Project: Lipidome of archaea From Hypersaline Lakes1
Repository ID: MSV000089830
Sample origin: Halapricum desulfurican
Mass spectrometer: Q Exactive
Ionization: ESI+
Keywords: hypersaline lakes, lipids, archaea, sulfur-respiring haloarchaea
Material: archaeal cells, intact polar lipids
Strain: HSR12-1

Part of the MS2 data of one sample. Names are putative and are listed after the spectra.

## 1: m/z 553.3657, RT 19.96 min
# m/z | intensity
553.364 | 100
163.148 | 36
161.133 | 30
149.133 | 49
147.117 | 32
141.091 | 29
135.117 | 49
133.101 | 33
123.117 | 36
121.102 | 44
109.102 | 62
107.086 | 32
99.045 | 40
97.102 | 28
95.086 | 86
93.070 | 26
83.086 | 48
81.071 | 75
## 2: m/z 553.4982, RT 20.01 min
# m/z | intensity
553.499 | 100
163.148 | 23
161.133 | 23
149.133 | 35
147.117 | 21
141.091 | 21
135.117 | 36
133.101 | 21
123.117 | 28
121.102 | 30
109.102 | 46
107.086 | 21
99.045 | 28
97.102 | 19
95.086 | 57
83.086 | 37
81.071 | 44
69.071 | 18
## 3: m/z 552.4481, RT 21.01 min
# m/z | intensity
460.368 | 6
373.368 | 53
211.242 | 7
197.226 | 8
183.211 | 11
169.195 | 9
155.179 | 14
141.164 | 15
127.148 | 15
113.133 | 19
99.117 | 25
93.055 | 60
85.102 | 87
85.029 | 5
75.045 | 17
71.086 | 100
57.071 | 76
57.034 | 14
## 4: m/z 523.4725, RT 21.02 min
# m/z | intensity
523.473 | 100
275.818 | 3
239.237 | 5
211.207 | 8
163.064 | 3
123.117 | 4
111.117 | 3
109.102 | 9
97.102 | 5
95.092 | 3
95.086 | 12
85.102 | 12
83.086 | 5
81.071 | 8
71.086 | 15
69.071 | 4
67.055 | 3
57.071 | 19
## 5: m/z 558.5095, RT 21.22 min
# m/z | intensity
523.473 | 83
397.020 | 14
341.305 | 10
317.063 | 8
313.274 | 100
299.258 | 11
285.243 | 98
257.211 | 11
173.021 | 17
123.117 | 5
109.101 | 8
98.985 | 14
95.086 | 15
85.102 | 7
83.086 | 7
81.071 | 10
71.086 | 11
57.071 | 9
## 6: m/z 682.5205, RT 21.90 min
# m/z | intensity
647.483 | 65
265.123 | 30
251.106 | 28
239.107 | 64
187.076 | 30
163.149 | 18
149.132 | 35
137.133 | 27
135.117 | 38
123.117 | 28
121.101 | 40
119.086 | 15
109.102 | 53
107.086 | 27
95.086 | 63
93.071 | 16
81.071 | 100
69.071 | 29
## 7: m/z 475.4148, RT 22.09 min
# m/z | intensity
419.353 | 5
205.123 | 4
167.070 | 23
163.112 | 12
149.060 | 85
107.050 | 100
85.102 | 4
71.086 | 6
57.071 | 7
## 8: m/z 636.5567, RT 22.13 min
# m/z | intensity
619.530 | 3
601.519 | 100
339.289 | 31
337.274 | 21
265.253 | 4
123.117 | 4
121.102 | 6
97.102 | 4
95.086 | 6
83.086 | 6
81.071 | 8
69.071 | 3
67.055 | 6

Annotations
1 (553.3657): Formula C33H48N2O5 ([M+H]+), rings plus double bonds: 11. No structure assigned.
2 (553.4982): Main product ions: 109.102 C8H13+, 95.086 C7H11+. Best ion formula, uncertain: C38H65O2+.
3 (552.4481): Main product ions: 93.055 C3H9O3+, 85.102 C6H13+, 71.086 C5H11+, 57.071 C4H9+. Lipid MGMG O-20:0 (C29H58O8, [M+NH4]+); chains and positions are not fixed.
4 (523.4725): Peaks explained: 95.086 C7H11+, 71.086 C5H11+, 57.071 C4H9+. Ion C33H63O4+, likely [M+H-H2O]+ of C33H64O5; structure open.
5 (558.5095): Fragments: 257.211 C15H29O3+, 95.086 C7H11+. diacylglycerol; DG 14:0_16:0; C33H64O5; [M+NH4]+.
6 (682.5205): Ion C46H68NO3+, likely [M+NH4]+ of C46H64O3; structure open.
7 (475.4148): Ion formula C31H55O3+; adduct and structure open.
8 (636.5567): Head-group and chain ions give diacylglycerol: DG 18:1_18:2, C39H70O5, [M+NH4]+. Chain lengths come from the fragments; sn-positions and double-bond positions are open.
